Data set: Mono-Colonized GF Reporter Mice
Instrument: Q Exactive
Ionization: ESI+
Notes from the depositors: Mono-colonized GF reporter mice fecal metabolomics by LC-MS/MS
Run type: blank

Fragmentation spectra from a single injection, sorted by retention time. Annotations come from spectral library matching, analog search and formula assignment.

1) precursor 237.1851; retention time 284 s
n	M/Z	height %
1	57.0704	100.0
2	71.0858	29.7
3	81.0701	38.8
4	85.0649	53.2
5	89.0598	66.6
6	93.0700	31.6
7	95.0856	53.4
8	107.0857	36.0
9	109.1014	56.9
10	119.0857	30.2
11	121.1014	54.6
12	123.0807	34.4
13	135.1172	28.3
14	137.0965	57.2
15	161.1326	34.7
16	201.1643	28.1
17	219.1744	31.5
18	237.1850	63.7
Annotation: Ion formula C15H25O2+; adduct and structure open. (p = 1.00).
Peaks: 237.1850 precursor; 219.1744 C15H23O+ (H2O lost); 201.1643 C15H21+ (2 H2O lost); 161.1326 C12H17+ (C3H8O2 lost); 137.0965 C9H13O+; 135.1172 C10H15+; 123.0807 C8H11O+; 119.0857 C9H11+; 109.1014 C8H13+; 107.0857 C8H11+; 95.0856 C7H11+; 93.0700 C7H9+; 85.0649 C5H9O+; 81.0701 C6H9+; 71.0858 C5H11+; 57.0704 C4H9+

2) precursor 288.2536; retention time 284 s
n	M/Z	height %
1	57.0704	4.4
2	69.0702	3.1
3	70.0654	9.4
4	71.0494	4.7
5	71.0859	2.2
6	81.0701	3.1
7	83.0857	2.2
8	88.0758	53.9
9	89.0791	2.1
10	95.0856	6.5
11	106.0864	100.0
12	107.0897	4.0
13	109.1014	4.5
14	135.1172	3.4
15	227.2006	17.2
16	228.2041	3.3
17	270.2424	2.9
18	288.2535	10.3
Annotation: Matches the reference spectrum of Lauryl diethanolamide. Formula C16H33NO3, ion [M+H]+, structure C(O)CN(CCO)C(=O)CCCCCCCCCCC. Branching and double-bond position are not determined by this spectrum. Belongs to Fatty Acyls.
Peaks: 288.2535 precursor; 270.2424 C16H32NO2+ (H2O lost); 227.2006 C14H27O2+ (C2H7NO lost); 109.1014 C8H13+; 106.0864 C4H12NO2+; 95.0856 C7H11+; 88.0758 C4H10NO+; 83.0857 C6H11+; 81.0701 C6H9+; 71.0859 C5H11+; 70.0654 C4H8N+; 57.0704 C4H9+

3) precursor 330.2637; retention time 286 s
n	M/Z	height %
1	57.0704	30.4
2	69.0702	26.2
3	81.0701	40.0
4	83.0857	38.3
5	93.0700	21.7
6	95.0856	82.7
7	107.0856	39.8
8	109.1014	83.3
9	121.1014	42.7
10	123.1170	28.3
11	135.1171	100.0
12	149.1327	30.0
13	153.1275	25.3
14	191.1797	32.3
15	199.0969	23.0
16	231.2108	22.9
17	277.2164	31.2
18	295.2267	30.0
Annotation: C18H36NO4+; most likely C18H32O4 as [M+NH4]+. No structure assigned. (p = 0.95).
Peaks: 295.2267 C18H31O3+ (H2O + NH3 lost); 277.2164 C18H29O2+ (2 H2O + NH3 lost); 231.2108 C17H27+ (CH9NO4 lost); 153.1275 C10H17O+; 149.1327 C11H17+; 135.1171 C10H15+; 123.1170 C9H15+; 109.1014 C8H13+; 107.0856 C8H11+; 95.0856 C7H11+; 93.0700 C7H9+; 83.0857 C6H11+; 81.0701 C6H9+; 69.0702 C5H9+; 57.0704 C4H9+

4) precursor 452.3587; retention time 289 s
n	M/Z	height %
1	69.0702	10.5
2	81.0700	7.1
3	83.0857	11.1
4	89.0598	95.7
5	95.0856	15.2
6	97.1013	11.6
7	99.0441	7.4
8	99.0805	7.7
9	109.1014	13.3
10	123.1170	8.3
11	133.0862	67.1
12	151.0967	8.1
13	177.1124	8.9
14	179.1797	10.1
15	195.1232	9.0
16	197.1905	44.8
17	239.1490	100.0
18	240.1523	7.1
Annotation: C23H50NO7+; most likely C23H46O7 as [M+NH4]+. No structure assigned. (p = 0.92).
Peaks: 239.1490 C10H23O6+; 197.1905 C13H25O+; 195.1232 C8H19O5+; 179.1797 C13H23+; 177.1124 C8H17O4+; 151.0967 C6H15O4+; 133.0862 C6H13O3+; 123.1170 C9H15+; 109.1014 C8H13+; 99.0805 C6H11O+; 99.0441 C5H7O2+; 97.1013 C7H13+; 95.0856 C7H11+; 89.0598 C4H9O2+; 83.0857 C6H11+; 81.0700 C6H9+; 69.0702 C5H9+

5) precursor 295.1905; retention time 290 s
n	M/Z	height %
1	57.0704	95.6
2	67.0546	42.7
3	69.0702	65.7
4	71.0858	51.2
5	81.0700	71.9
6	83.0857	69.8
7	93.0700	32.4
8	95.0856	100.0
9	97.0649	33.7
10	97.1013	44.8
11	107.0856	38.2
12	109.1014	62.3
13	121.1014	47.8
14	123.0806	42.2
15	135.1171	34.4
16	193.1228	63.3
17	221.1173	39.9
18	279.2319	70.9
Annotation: Ion formula C17H27O4+; adduct and structure open. (p = 0.98).
Peaks: 221.1173 C13H17O3+ (C4H10O lost); 193.1228 C12H17O2+; 135.1171 C10H15+; 123.0806 C8H11O+; 109.1014 C8H13+; 107.0856 C8H11+; 97.1013 C7H13+; 97.0649 C6H9O+; 95.0856 C7H11+; 93.0700 C7H9+; 83.0857 C6H11+; 81.0700 C6H9+; 71.0858 C5H11+; 69.0702 C5H9+; 67.0546 C5H7+; 57.0704 C4H9+

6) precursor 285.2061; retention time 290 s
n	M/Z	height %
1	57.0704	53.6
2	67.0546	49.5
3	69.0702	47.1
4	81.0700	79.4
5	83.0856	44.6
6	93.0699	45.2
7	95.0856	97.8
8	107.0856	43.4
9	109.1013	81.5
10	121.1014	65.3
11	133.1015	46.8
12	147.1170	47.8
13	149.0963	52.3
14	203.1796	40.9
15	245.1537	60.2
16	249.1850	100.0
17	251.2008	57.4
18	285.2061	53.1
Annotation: Ion formula C16H29O4+; adduct and structure open. (p = 1.00).
Peaks: 285.2061 precursor; 249.1850 C16H25O2+ (2 H2O lost); 203.1796 C15H23+ (CH6O4 lost); 149.0963 C10H13O+; 147.1170 C11H15+; 133.1015 C10H13+; 109.1013 C8H13+; 107.0856 C8H11+; 95.0856 C7H11+; 93.0699 C7H9+; 83.0856 C6H11+; 81.0700 C6H9+; 69.0702 C5H9+; 67.0546 C5H7+; 57.0704 C4H9+

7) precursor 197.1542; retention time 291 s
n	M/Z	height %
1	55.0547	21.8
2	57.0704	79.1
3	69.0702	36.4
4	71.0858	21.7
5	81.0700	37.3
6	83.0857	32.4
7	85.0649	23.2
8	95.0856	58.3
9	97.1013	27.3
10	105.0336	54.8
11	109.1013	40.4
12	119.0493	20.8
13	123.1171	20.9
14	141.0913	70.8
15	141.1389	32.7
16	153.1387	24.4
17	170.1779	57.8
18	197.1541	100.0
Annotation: Ion formula C12H21O2+; adduct and structure open. (p = 1.00).
Peaks: 197.1541 precursor; 141.0913 C8H13O2+ (C4H8 lost); 123.1171 C9H15+ (C3H6O2 lost); 109.1013 C8H13+ (C4H8O2 lost); 97.1013 C7H13+; 95.0856 C7H11+; 85.0649 C5H9O+; 83.0857 C6H11+; 81.0700 C6H9+; 71.0858 C5H11+; 69.0702 C5H9+; 57.0704 C4H9+; 55.0547 C4H7+

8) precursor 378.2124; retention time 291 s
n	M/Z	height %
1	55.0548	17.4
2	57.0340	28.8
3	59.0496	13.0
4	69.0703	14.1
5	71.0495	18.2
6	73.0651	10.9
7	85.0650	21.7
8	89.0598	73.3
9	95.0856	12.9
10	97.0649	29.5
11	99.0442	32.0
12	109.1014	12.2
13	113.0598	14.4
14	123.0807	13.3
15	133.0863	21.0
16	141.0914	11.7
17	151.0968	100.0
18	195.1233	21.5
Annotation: C17H32NO8+; most likely C17H28O8 as [M+NH4]+. No structure assigned. (p = 0.79).
Possible structures for C17H28O8 [M+NH4]+ (probability): C(OCC(COCC1CO1)(COCC1CO1)COCC1CO1)C1CO1, p=0.37; none of these, p=0.63
Peaks: 195.1233 C8H19O5+; 151.0968 C6H15O4+; 141.0914 C8H13O2+; 133.0863 C6H13O3+; 123.0807 C8H11O+; 113.0598 C6H9O2+; 109.1014 C8H13+; 99.0442 C5H7O2+; 97.0649 C6H9O+; 95.0856 C7H11+; 89.0598 C4H9O2+; 85.0650 C5H9O+; 73.0651 C4H9O+; 71.0495 C4H7O+; 69.0703 C5H9+; 59.0496 C3H7O+; 57.0340 C3H5O+; 55.0548 C4H7+

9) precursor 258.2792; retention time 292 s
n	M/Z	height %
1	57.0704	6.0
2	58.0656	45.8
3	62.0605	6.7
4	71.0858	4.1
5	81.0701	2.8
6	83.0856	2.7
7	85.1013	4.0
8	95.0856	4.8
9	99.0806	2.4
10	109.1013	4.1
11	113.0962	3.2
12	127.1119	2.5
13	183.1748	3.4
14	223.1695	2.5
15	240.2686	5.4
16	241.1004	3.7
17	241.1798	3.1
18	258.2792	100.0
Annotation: C16H36NO+; most likely C16H35NO as [M+H]+. No structure assigned. (p = 0.84).
Peaks: 258.2792 precursor; 240.2686 C16H34N+ (H2O lost); 127.1119 C8H15O+; 113.0962 C7H13O+; 109.1013 C8H13+; 99.0806 C6H11O+; 95.0856 C7H11+; 85.1013 C6H13+; 83.0856 C6H11+; 81.0701 C6H9+; 71.0858 C5H11+; 62.0605 C2H8NO+; 58.0656 C3H8N+; 57.0704 C4H9+

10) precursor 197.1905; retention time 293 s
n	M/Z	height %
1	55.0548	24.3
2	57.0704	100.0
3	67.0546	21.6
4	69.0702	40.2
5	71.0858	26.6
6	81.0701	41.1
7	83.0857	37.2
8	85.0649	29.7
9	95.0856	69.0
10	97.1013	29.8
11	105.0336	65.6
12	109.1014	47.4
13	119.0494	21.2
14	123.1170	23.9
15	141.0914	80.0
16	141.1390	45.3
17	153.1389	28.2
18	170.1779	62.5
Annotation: Ion formula C13H25O+; adduct and structure open. (p = 0.99).
Peaks: 123.1170 C9H15+ (C4H10O lost); 109.1014 C8H13+ (C5H12O lost); 97.1013 C7H13+; 95.0856 C7H11+; 85.0649 C5H9O+; 83.0857 C6H11+; 81.0701 C6H9+; 71.0858 C5H11+; 69.0702 C5H9+; 67.0546 C5H7+; 57.0704 C4H9+; 55.0548 C4H7+

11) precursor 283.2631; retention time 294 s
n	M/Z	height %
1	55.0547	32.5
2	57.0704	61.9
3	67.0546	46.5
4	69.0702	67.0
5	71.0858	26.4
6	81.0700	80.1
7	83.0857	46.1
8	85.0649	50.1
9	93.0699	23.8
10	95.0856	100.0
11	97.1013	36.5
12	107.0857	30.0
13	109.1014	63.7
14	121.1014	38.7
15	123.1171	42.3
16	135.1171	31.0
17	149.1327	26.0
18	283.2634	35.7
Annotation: C18H35O2+; most likely C18H34O2 as [M+H]+. No structure assigned. (p = 0.79).
Peaks: 283.2634 precursor; 149.1327 C11H17+; 135.1171 C10H15+; 123.1171 C9H15+; 109.1014 C8H13+; 107.0857 C8H11+; 97.1013 C7H13+; 95.0856 C7H11+; 93.0699 C7H9+; 85.0649 C5H9O+; 83.0857 C6H11+; 81.0700 C6H9+; 71.0858 C5H11+; 69.0702 C5H9+; 67.0546 C5H7+; 57.0704 C4H9+; 55.0547 C4H7+

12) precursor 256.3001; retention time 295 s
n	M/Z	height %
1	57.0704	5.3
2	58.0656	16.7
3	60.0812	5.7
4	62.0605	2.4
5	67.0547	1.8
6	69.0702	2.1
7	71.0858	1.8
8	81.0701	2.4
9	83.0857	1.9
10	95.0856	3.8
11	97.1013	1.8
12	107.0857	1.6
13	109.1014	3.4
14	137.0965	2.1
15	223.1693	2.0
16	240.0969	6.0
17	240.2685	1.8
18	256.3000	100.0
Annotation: Ion formula C17H38N+; adduct and structure open. (p = 1.00).
Peaks: 256.3000 precursor; 240.2685 C16H34N+ (CH4 lost); 97.1013 C7H13+; 83.0857 C6H11+; 71.0858 C5H11+; 69.0702 C5H9+; 57.0704 C4H9+
